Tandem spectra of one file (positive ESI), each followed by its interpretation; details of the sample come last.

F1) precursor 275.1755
72.081; 11.6 C4H10N+ / 74.092; 5.2 / 84.081; 13.6 C5H10N+ (C11H13NO2 lost) / 100.076; 7.0 C5H10NO+ (C11H13NO lost) / 107.049; 83.0 C7H7O+ (C9H16N2O lost)
114.091; 9.7 C6H12NO+ (C10H11NO lost) / 149.060; 6.5 C9H9O2+ (C7H14N2 lost) / 206.118; 100.0 C12H16NO2+ (C4H7N lost) / 226.893; 13.6 / 275.176; 43.5 precursor
What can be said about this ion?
Best ion formula, uncertain: C16H23N2O2+. RT = 149 s

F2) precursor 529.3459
70.065; 23.7 C4H8N+ / 84.044; 21.9 C4H6NO+ / 86.096; 60.7 C5H12N+ / 101.071; 11.4 C4H9N2O+ / 116.071; 8.4 C5H10NO2+
131.118; 5.9 C6H15N2O+ / 175.118; 11.8 C6H15N4O2+ / 199.180; 5.8 C11H23N2O+ / 268.139; 4.8 / 529.346; 100.0 precursor
Best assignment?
Likely formula C23H44N8O6 ([M+H]+, ion C23H45N8O6+). RT = 178 s

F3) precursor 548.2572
60.045; 15.0 C2H6NO+ / 84.044; 28.2 C4H6NO+ / 86.096; 100.0 C5H12N+ / 102.055; 50.0 C4H8NO2+ / 148.061; 19.7 C5H10NO4+
173.092; 35.5 C7H13N2O3+ / 201.087; 44.8 C8H13N2O4+ / 235.092; 36.4 C8H15N2O6+ / 314.171; 16.7 C14H24N3O5+ / 348.176; 17.8 C14H26N3O7+
What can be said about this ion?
Likely formula C22H37N5O11 ([M+H]+, ion C22H38N5O11+). RT = 184 s

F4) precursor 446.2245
70.029; 16.7 C3H4NO+ / 70.065; 31.6 C4H8N+ / 72.081; 92.9 C4H10N+ / 86.096; 28.9 C5H12N+ / 88.039; 55.5 C3H6NO2+
143.045; 15.6 C5H7N2O3+ / 185.056; 48.0 C7H9N2O4+ / 217.154; 16.6 C10H21N2O3+ / 230.077; 100.0 C8H12N3O5+ / 329.146; 23.5 C13H21N4O6+ (C5H11NO2 lost)
Identity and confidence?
Likely formula C18H31N5O8 ([M+H]+, ion C18H32N5O8+). RT = 191 s.
Candidates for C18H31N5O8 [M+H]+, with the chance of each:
  CC(C)C(NC(=O)C(NC(=O)C(CC(N)=O)NC(=O)C(N)CC(=O)O)C(C)C)C(=O)O (in silico), p=18%
  not listed, p=82%

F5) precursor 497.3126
84.081; 33.1 C5H10N+ / 98.096; 15.0 C6H12N+ / 107.049; 31.7 C7H7O+ / 112.112; 48.4 C7H14N+ / 129.139; 17.5 C7H17N2+
147.044; 27.3 C9H7O2+ / 155.118; 16.2 C8H15N2O+ / 204.102; 15.4 C12H14NO2+ / 377.255; 11.9 C20H33N4O3+ (C8H8O lost) / 497.312; 100.0 precursor
Which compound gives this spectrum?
Likely formula C28H40N4O4 ([M+H]+, ion C28H41N4O4+). RT = 197 s.
Candidates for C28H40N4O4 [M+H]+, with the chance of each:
  O=C1CC(c2ccc(O)cc2)NCCCNCCCCN(C(=O)CCc2ccc(O)cc2)CCCN1 (in silico), p=20%
  not listed, p=80%

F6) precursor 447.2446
70.065; 28.6 C4H8N+ / 72.081; 100.0 C4H10N+ / 84.044; 12.4 C4H6NO+ / 84.081; 11.4 C5H10N+ / 86.096; 91.1 C5H12N+
102.055; 19.2 C4H8NO2+ / 201.123; 35.7 C9H17N2O3+ / 219.134; 32.4 C9H19N2O4+ / 229.118; 48.6 C10H17N2O4+ / 342.201; 10.5 C16H28N3O5+ (C3H7NO3 lost)
Identity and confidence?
Likely formula C19H34N4O8 ([M+H]+, ion C19H35N4O8+). RT = 199 s.
Candidates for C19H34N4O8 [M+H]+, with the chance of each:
  CCC(C)C(NC(=O)C(CCC(=O)O)NC(=O)C(N)C(C)C)C(=O)NC(CO)C(=O)O (in silico), p=16%
  not listed, p=84%

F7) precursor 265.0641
120.081; 58.5 C8H10N+ (C4H3NO3S lost) / 146.060; 26.0 C9H8NO+ (C3H5NO2S lost) / 148.021; 58.3 C8H6NS+ (C4H7NO3 lost) / 177.054; 26.5 C10H9O3+ (C2H4N2S lost) / 178.032; 37.7 C9H8NOS+ (C3H5NO2 lost)
194.027; 37.2 C9H8NO2S+ (C3H5NO lost) / 202.032; 22.1 C11H8NOS+ (CH5NO2 lost) / 219.059; 100.0 C11H11N2OS+ (CH2O2 lost) / 248.037; 26.0 C12H10NO3S+ (NH3 lost) / 265.063; 52.9 precursor
What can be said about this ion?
Likely formula C12H12N2O3S ([M+H]+, ion C12H13N2O3S+). RT = 201 s.
Candidates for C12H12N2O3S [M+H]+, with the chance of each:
  NC(CSc1[nH]c2ccccc2c1C=O)C(=O)O (in silico), p=7%
  NC(CSc1cc[n+]([O-])c2ccccc12)C(=O)O, p=4%
  NC(CSc1cc(O)cc2cccnc12)C(=O)O (in silico), p=4%
  not listed, p=85%

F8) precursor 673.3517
70.065; 30.6 C4H8N+ / 72.081; 47.4 C4H10N+ / 83.060; 35.3 C4H7N2+ / 84.044; 100.0 C4H6NO+ / 86.097; 27.1 C5H12N+
128.082; 41.2 C5H10N3O+ / 129.066; 54.2 C5H9N2O2+ / 240.098; 26.0 C10H14N3O4+ / 426.161; 26.1 C17H24N5O8+ / 655.342; 29.6 C28H47N8O10+ (H2O lost)
Identity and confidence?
Likely formula C28H48N8O11 ([M+H]+, ion C28H49N8O11+). Likely class: Polypeptides. RT = 222 s

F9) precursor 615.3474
70.065; 20.0 C4H8N+ / 72.081; 17.0 C4H10N+ / 83.060; 38.4 C4H7N2+ / 84.044; 100.0 C4H6NO+ / 86.096; 71.7 C5H12N+
101.071; 55.1 C4H9N2O+ / 129.066; 14.1 C5H9N2O2+ / 196.144; 38.1 C10H18N3O+ / 197.128; 28.8 C10H17N2O2+ / 597.334; 20.7 C26H45N8O8+ (H2O lost)
Which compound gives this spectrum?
Likely formula C26H46N8O9 ([M+H]+, ion C26H47N8O9+). RT = 223 s

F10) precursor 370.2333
70.065; 7.0 / 83.060; 11.5 C4H7N2+ / 95.060; 9.1 C5H7N2+ / 110.071; 100.0 C5H8N3+ / 156.077; 21.8 C6H10N3O2+
191.082; 23.8 C10H11N2O2+ (C8H21NO3 lost) / 307.129; 5.5 / 324.228; 15.0 C17H30N3O3+ (CH2O2 lost) / 325.140; 15.2 / 370.233; 74.3 precursor
Annotation?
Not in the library, but it fragments like *NC(Cc1ncc[nH]1)C(=O)O with * = one 12:1 acyl chain offset by +34.0055 = +H2O2. Ion C18H32N3O5+, neutral C18H31N3O5. Treat the relationship as a lead only. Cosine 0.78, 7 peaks. RT = 224 s

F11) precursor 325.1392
69.034; 15.5 C4H5O+ / 81.033; 19.4 C5H5O+ / 99.044; 7.5 C5H7O2+ / 145.076; 6.3 C9H9N2+ (C6H12O6 lost) / 147.092; 10.4 C9H11N2+ (C6H10O6 lost)
173.071; 10.9 C10H9N2O+ (C5H12O5 lost) / 175.087; 7.2 C10H11N2O+ (C5H10O5 lost) / 191.081; 100.0 C10H11N2O2+ (C5H10O4 lost) / 307.129; 30.0 C15H19N2O5+ (H2O lost) / 325.139; 30.1 precursor
Which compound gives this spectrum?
Composition C15H21N2O6+; not identified further. Likely class: Diazanaphthalenes. RT = 225 s

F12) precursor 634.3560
72.081; 48.9 C4H10N+ / 84.044; 76.0 C4H6NO+ / 86.096; 100.0 C5H12N+ / 101.071; 67.1 C4H9N2O+ / 120.081; 53.0 C8H10N+
130.050; 28.6 C5H8NO3+ / 147.076; 37.8 C5H11N2O3+ / 185.164; 21.6 C10H21N2O+ / 294.144; 20.0 C14H20N3O4+ / 341.218; 27.6
Annotation?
Likely formula C30H47N7O8 ([M+H]+, ion C30H48N7O8+). RT = 229 s.
Candidates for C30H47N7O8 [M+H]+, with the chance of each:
  CCC(C)C(N)C(=O)NC(C(=O)NC(CCC(N)=O)C(=O)NC(Cc1ccccc1)C(=O)NC(CCC(N)=O)C(=O)O)C(C)C (in silico), p=21%
  not listed, p=79%

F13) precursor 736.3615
70.065; 19.7 C4H8N+ / 86.096; 49.7 C5H12N+ / 120.081; 100.0 C8H10N+ / 130.050; 14.2 C5H8NO3+ / 130.065; 28.0 C9H8N+
175.087; 23.4 C10H11N2O+ / 217.097; 14.1 C12H13N2O2+ / 234.125; 31.2 C14H18O3+• / 262.118; 14.9 C13H16N3O3+ / 375.202; 30.0
What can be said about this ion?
Likely formula C32H49N9O11 ([M+H]+, ion C32H50N9O11+). RT = 230 s

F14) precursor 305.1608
70.065; 100.0 C4H8N+ / 80.098; 1.4 / 84.081; 1.3 / 108.022; 1.4 / 112.087; 44.8 C5H10N3+ (C10H11NO3 lost)
113.059; 1.8 / 117.034; 1.4 / 145.028; 4.4 C9H5O2+ (C6H16N4O lost) / 177.054; 4.2 C10H9O3+ (C5H12N4 lost) / 305.160; 14.1 precursor
Which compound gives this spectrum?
Best ion formula, uncertain: C15H21N4O3+. RT = 231 s.
Candidates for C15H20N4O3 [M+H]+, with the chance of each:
  COc1cc(C=CC(=O)NC2CCCN2C(=N)N)ccc1O (in silico), p=13%
  not listed, p=87%

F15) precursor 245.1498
69.070; 4.7 / 86.060; 25.3 C4H8NO+ (C7H13NO3 lost) / 86.096; 100.0 C5H12N+ (C6H9NO4 lost) / 98.060; 2.9 / 114.055; 38.3 C5H8NO2+ (C6H13NO2 lost)
132.102; 3.8 C6H14NO2+ (C5H7NO2 lost) / 154.122; 2.3 C9H16NO+ (C2H5NO3 lost) / 182.118; 18.6 C10H16NO2+ (CH5NO2 lost) / 210.113; 2.8 / 228.123; 12.3 C11H18NO4+ (NH3 lost)
Best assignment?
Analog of gamma-Glutamylleucine (CC(C)CC(NC(=O)CCC(N)C(=O)O)C(=O)O); mass difference -15.9949, -O. Formula C11H20N2O4, [M+H]+. The link is tentative. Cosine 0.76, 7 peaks. RT = 232 s

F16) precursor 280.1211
74.006; 40.5 C2H4NS+ / 86.096; 78.5 C5H12N+ (C6H10O5S lost) / 87.100; 20.1 / 95.086; 28.8 C7H11+ (C4H11NO5S lost) / 120.011; 100.0 C3H6NO2S+ (C8H16O3 lost)
120.081; 44.8 C8H10N+ (C3H12O5S lost) / 121.085; 15.0 / 145.028; 17.1 C9H5O2+ (C2H17NO3S lost) / 177.054; 31.6 / 244.101; 16.4 C11H18NO3S+ (2 H2O lost)
Identity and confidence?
Likely formula C11H21NO5S ([M+H]+, ion C11H22NO5S+). RT = 232 s.
Candidates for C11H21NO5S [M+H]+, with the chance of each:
  CCCCCC(O)C(SCC(N)C(=O)O)C(=O)O (in silico), p=12%
  CCCCCC(SCC(N)C(=O)O)C(O)C(=O)O (in silico), p=3%
  not listed, p=85%

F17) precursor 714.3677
70.065; 100.0 C4H8N+ / 84.044; 37.2 C4H6NO+ / 86.096; 22.5 C5H12N+ / 102.055; 14.7 C4H8NO2+ / 120.081; 8.2 C8H10N+
129.066; 22.6 C5H9N2O2+ / 183.150; 25.4 C10H19N2O+ / 211.144; 10.7 C11H19N2O2+ / 340.187; 13.2 / 457.266; 38.7
Which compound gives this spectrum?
Likely formula C31H51N7O12 ([M+H]+, ion C31H52N7O12+). RT = 238 s

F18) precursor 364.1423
76.022; 49.7 C2H6NS+ / 109.028; 31.0 C6H5O2+ / 120.081; 26.2 C8H10N+ / 122.027; 100.0 C3H8NO2S+ / 161.096; 23.1 C11H13O+
225.112; 48.1 C12H17O4+ (C3H9NO3S lost) / 229.089; 78.0 C11H17O3S+ (C4H9NO4 lost) / 282.115; 31.3 C14H20NO3S+ (CH6O4 lost) / 328.121; 39.9 C15H22NO5S+ (2 H2O lost) / 364.142; 70.3 precursor
What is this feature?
Likely formula C15H25NO7S ([M+H]+, ion C15H26NO7S+). RT = 240 s

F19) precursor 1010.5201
70.065; 25.4 C4H8N+ / 84.045; 4.5 C4H6NO+ / 84.081; 9.1 C5H10N+ / 86.096; 9.1 C5H12N+ / 120.081; 100.0 C8H10N+
129.102; 6.4 C6H13N2O+ / 199.107; 6.3 C9H15N2O3+ / 267.149; 17.3 C17H19N2O+ / 373.207; 9.5 / 1010.514; 11.8 precursor
Best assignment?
Composition C49H72N9O14+; not identified further. RT = 247 s

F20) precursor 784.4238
84.081; 17.7 C5H10N+ / 86.096; 13.0 C5H12N+ / 120.081; 100.0 C8H10N+ / 129.102; 7.6 C6H13N2O+ / 130.086; 7.4 C6H12NO2+
147.113; 8.9 C6H15N2O2+ / 249.123; 15.9 C13H17N2O3+ / 277.118; 15.2 C14H17N2O4+ / 360.156; 8.4 / 784.423; 40.9 precursor
Identity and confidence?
Composition C39H58N7O10+; not identified further. Likely class: Carboxylic acids and derivatives. RT = 248 s

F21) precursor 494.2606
60.045; 5.1 C2H6NO+ / 86.096; 11.1 C5H12N+ / 120.081; 100.0 C8H10N+ / 141.066; 14.0 C6H9N2O2+ / 177.102; 18.1 C10H13N2O+
198.087; 11.9 C8H12N3O3+ / 205.097; 7.8 C11H13N2O2+ / 279.169; 7.5 / 335.171; 19.0 C16H23N4O4+ (C7H13NO3 lost) / 363.165; 9.1 C17H23N4O5+ (C6H13NO2 lost)
Annotation?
Likely formula C23H35N5O7 ([M+H]+, ion C23H36N5O7+). RT = 250 s

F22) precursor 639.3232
70.065; 48.9 C4H8N+ / 86.096; 81.1 C5H12N+ / 116.071; 97.7 C5H10NO2+ / 120.081; 100.0 C8H10N+ / 200.092; 43.0 C9H14NO4+
263.139; 66.8 C14H19N2O3+ / 265.154; 38.3 C14H21N2O3+ / 295.165; 44.9 C15H23N2O4+ / 323.159; 38.5 C16H23N2O5+ / 470.227; 31.5 C22H34N2O9+•
Identity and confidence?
Likely formula C30H46N4O11 ([M+H]+, ion C30H47N4O11+). Likely class: Carboxylic acids and derivatives. RT = 254 s.
Candidates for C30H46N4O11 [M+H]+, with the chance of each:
  CCC(C)C(NC(=O)C(NCC(=O)C(O)C(O)C(O)CO)C(C)O)C(=O)NC(Cc1ccccc1)C(=O)N1CCCC1C(=O)O (in silico), p=22%
  not listed, p=78%

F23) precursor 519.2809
70.065; 39.8 C4H8N+ / 86.096; 68.6 C5H12N+ / 98.060; 32.3 C5H8NO+ / 116.071; 87.6 C5H10NO2+ / 120.081; 100.0 C8H10N+
211.144; 51.2 C11H19N2O2+ / 239.139; 38.2 C12H19N2O3+ / 257.149; 13.0 C12H21N2O4+ / 263.139; 56.0 C14H19N2O3+ / 386.207; 13.2 C21H28N3O4+ (C5H11NO3 lost)
Which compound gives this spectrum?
Likely formula C26H38N4O7 ([M+H]+, ion C26H39N4O7+). RT = 255 s

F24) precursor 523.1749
72.081; 30.2 C4H10N+ / 117.033; 26.2 C8H5O+ / 137.060; 34.5 C8H9O2+ / 145.028; 77.4 C9H5O2+ / 149.060; 12.6 C9H9O2+
177.055; 100.0 C10H9O3+ / 250.144; 15.3 C14H20NO3+ / 267.170; 48.2 C14H23N2O3+ / 443.216; 12.2 C24H31N2O6+ (SO3 lost) / 523.176; 12.6 precursor
Which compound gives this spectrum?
Likely formula C24H30N2O9S ([M+H]+, ion C24H31N2O9S+). RT = 259 s.
Candidates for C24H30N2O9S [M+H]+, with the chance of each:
  COc1cc(CCC(=O)NCCCCNC(=O)C=Cc2ccc(OS(=O)(=O)O)c(OC)c2)ccc1O (in silico), p=18%
  not listed, p=82%

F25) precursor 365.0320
95.086; 4.3 / 98.060; 3.9 / 120.081; 5.2 / 197.059; 4.9 C13H9O2+ (C3H4O6S lost) / 225.053; 4.6
229.086; 6.1 C14H13O3+ (C2O5S lost) / 242.057; 5.4 / 270.052; 20.7 C15H10O5+• / 285.076; 100.0 C16H13O5+ (SO3 lost) / 365.032; 20.3 precursor
What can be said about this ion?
Likely formula C16H12O8S ([M+H]+, ion C16H13O8S+). RT = 262 s.
Candidates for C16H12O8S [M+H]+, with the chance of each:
  COc1ccc(-c2coc3cc(O)ccc3c2=O)cc1OS(=O)(=O)O (in silico), p=6%
  COc1cc(-c2coc3cc(O)ccc3c2=O)ccc1OS(=O)(=O)O (in silico), p=4%
  COc1ccc(-c2coc3cc(OS(=O)(=O)O)ccc3c2=O)cc1O (in silico), p=3%
  not listed, p=87%

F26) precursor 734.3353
70.065; 100.0 C4H8N+ / 84.044; 5.3 C4H6NO+ / 86.096; 5.0 C5H12N+ / 120.081; 18.9 C8H10N+ / 217.081; 4.3 C8H13N2O5+
217.133; 18.4 C13H17N2O+ / 245.128; 6.9 C14H17N2O2+ / 359.172; 8.5 C18H23N4O4+ / 360.155; 4.8 / 490.266; 30.7
What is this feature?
Likely formula C33H47N7O12 ([M+H]+, ion C33H48N7O12+). RT = 265 s

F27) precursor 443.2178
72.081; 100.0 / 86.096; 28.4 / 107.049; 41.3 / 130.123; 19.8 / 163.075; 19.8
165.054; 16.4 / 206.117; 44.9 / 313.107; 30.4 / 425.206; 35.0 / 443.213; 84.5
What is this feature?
No annotation. RT = 267 s

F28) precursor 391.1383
107.049; 19.0 C7H7O+ / 121.065; 21.4 C8H9O+ / 135.045; 14.6 C8H7O2+ / 137.060; 20.3 C8H9O2+ / 149.060; 71.4 C9H9O2+
151.039; 100.0 C8H7O3+ / 161.060; 27.8 C10H9O2+ / 178.062; 24.0 C10H10O3+• / 195.065; 51.9 C10H11O4+ (C10H12O4 lost) / 196.073; 17.5 C10H12O4+•
What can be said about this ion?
Likely formula C20H22O8 ([M+H]+, ion C20H23O8+). RT = 275 s

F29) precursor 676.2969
102.055; 6.1 C4H8NO2+ / 120.081; 100.0 C8H10N+ / 207.113; 14.3 C11H15N2O2+ / 235.107; 11.2 C12H15N2O3+ / 249.123; 9.2 C13H17N2O3+
277.118; 10.7 C14H17N2O4+ / 313.152; 4.4 / 346.138; 5.4 / 364.149; 6.8 / 493.209; 4.1 C26H29N4O6+ (C9H13NO3 lost)
What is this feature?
Likely formula C35H41N5O9 ([M+H]+, ion C35H42N5O9+). RT = 279 s.
Candidates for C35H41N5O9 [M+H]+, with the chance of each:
  NC(Cc1ccccc1)C(=O)NC(CCC(=O)O)C(=O)NC(CO)C(=O)NC(Cc1ccccc1)C(=O)NC(Cc1ccccc1)C(=O)O (in silico), p=19%
  NC(CO)C(=O)NC(Cc1ccccc1)C(=O)NC(CCC(=O)O)C(=O)NC(Cc1ccccc1)C(=O)NC(Cc1ccccc1)C(=O)O (in silico), p=3%
  not listed, p=78%

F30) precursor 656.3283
86.096; 19.1 C5H12N+ / 102.055; 7.2 C4H8NO2+ / 120.081; 100.0 C8H10N+ / 187.144; 18.5 C9H19N2O2+ / 215.139; 13.4 C10H19N2O3+
249.123; 16.9 C13H17N2O3+ / 277.118; 15.2 C14H17N2O4+ / 360.155; 11.7 C18H22N3O5+ / 378.165; 16.8 C18H24N3O6+ / 473.239; 9.8 C24H33N4O6+ (C9H13NO3 lost)
What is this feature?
Likely formula C33H45N5O9 ([M+H]+, ion C33H46N5O9+). Likely class: Carboxylic acids and derivatives. RT = 280 s.
Candidates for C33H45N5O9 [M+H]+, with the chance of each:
  CCC(C)C(NC(=O)C(NC(=O)C(CCC(=O)O)NC(=O)C(N)Cc1ccccc1)C(C)O)C(=O)NC(Cc1ccccc1)C(=O)O (in silico), p=7%
  CC(C)CC(NC(=O)C(NC(=O)C(CCC(=O)O)NC(=O)C(N)Cc1ccccc1)C(C)O)C(=O)NC(Cc1ccccc1)C(=O)O (in silico), p=6%
  not listed, p=87%

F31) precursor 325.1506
70.065; 63.3 C4H8N+ / 71.049; 7.7 C4H7O+ / 74.024; 7.3 C2H4NO2+ / 116.071; 13.6 C5H10NO2+ / 168.076; 9.9 C7H10N3O2+ (C7H11NO3 lost)
220.108; 100.0 C11H14N3O2+ (C3H7NO3 lost) / 248.103; 9.5 C12H14N3O3+ (C2H7NO2 lost) / 265.129; 15.0 C12H17N4O3+ (C2H4O2 lost) / 307.141; 21.6 C14H19N4O4+ (H2O lost) / 325.151; 59.1 precursor
Which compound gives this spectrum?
Likely formula C14H20N4O5 ([M+H]+, ion C14H21N4O5+). Likely class: Carboxylic acids and derivatives. RT = 284 s

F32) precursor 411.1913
60.081; 11.2 C3H10N+ / 85.028; 61.3 C4H5O2+ / 117.034; 20.6 C8H5O+ / 119.049; 11.3 C8H7O+ / 123.044; 23.8 C7H7O2+
145.028; 60.5 C9H5O2+ / 147.044; 54.8 C9H7O2+ / 177.055; 100.0 C10H9O3+ / 235.144; 26.9 C13H19N2O2+ (C10H8O3 lost) / 265.155; 22.5 C14H21N2O3+ (C9H6O2 lost)
Annotation?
Likely formula C23H26N2O5 ([M+H]+, ion C23H27N2O5+). RT = 286 s.
Candidates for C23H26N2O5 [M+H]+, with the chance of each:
  COc1cc(C=CC(=O)NCCCCNC(=O)C=Cc2ccc(O)cc2)ccc1O, p=46%
  Coumaroyl feruloylputrescine, COc1cc(C=CC(=O)N(CCCCN)C(=O)C=Cc2ccc(O)cc2)ccc1O, p=7%
  not listed, p=47%

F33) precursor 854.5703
72.081; 53.4 C4H10N+ / 86.096; 100.0 C5H12N+ / 157.133; 55.1 C8H17N2O+ / 185.128; 51.5 C9H17N2O2+ / 185.164; 22.2 C10H21N2O+
213.160; 21.6 C11H21N2O2+ / 284.197; 26.5 C14H26N3O3+ / 397.279; 25.7 C19H41O8+ / 510.364; 31.5 / 609.432; 35.5
Best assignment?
Likely formula C41H75N9O10 ([M+H]+, ion C41H76N9O10+). RT = 292 s

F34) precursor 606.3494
72.081; 24.6 C4H10N+ / 86.096; 26.4 C5H12N+ / 120.081; 100.0 C8H10N+ / 156.102; 7.4 C8H14NO2+ / 201.123; 44.8 C9H17N2O3+
219.149; 8.1 C13H19N2O+ / 229.118; 20.9 C10H17N2O4+ / 247.144; 10.2 C14H19N2O2+ / 376.186; 31.2 C19H26N3O5+ / 475.254; 5.2 C24H35N4O6+ (C6H13NO2 lost)
Annotation?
Likely formula C30H47N5O8 ([M+H]+, ion C30H48N5O8+). RT = 293 s

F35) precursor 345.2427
81.070; 27.0 C6H9+ / 105.070; 30.9 C8H9+ / 119.086; 26.0 C9H11+ / 121.101; 28.2 C9H13+ / 131.085; 24.8 C10H11+
147.117; 26.2 C11H15+ (C11H18O3 lost) / 159.117; 48.1 C12H15+ (C10H18O3 lost) / 253.195; 66.0 / 327.232; 100.0 C22H31O2+ (H2O lost) / 345.242; 28.5 precursor
Best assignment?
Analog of pregnenolone (CC(=O)C1CCC2C3CC=C4CC(O)CCC4(C)C3CCC12C); mass difference +27.9949, +CO. Ion C22H33O3+, neutral C22H32O3. The formula is firmer than the structure. RT = 314 s

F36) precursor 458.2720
81.070; 25.6 C6H9+ / 95.085; 25.0 C7H11+ / 105.070; 27.6 C8H9+ / 107.085; 22.9 C8H11+ / 122.027; 21.2 C3H8NO2S+
159.117; 22.6 C12H15+ / 209.132; 21.4 C16H17+ / 319.242; 26.5 C24H31+ (C3H9NO3S lost) / 337.252; 43.4 C24H33O+ (C3H7NO2S lost) / 458.272; 100.0 precursor
What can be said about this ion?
Best ion formula, uncertain: C27H40NO3S+. RT = 339 s

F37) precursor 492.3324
60.081; 11.5 C3H10N+ / 81.070; 5.7 C6H9+ / 85.028; 100.0 C4H5O2+ / 95.086; 6.9 C7H11+ / 121.101; 5.4 C9H13+
123.044; 35.0 C7H7O2+ / 149.060; 15.5 C9H9O2+ / 163.075; 15.2 C10H11O2+ / 331.225; 9.8 / 492.332; 84.5 precursor
Which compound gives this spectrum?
Likely formula C28H45NO6 ([M+H]+, ion C28H46NO6+). RT = 348 s.
Candidates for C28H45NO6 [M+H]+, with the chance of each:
  C[N+](C)(C)CC(CC(=O)[O-])OC(=O)CCCCCC=CCCCCCCCc1cc(O)cc(O)c1 (in silico), p=18%
  not listed, p=82%

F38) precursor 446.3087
75.026; 100.0 C3H7S+ / 81.070; 9.1 C6H9+ / 92.053; 22.5 C3H10NS+ / 105.070; 8.4 C8H9+ / 119.086; 9.2 C9H11+
159.117; 8.9 C12H15+ / 161.133; 8.4 C12H17+ / 337.252; 13.8 C24H33O+ (C3H11NOS lost) / 428.298; 26.7 C27H42NOS+ (H2O lost) / 446.309; 44.1 precursor
Annotation?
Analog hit: Met-bMCA | CSCCC(NC(=O)CCC(C)C1CCC2C3C(O)C(O)C4CC(O)CCC4(C)C3CCC12C)C(=O)O | [M+H-2H2O]+ | delta -58.0055 | -C2H2O2. Ion formula C27H44NO2S+. Treat the relationship as a lead only. RT = 351 s

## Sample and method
Species: Mus musculus
Acquired on: Q Exactive
Study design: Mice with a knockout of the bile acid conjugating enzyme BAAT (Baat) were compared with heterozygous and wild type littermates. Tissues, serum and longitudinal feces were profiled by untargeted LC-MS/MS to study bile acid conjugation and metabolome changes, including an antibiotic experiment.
Genotype: Baat knockout
Extract: 70% methanol
Material: feces
Study: BAAT knockout mouse metabolome
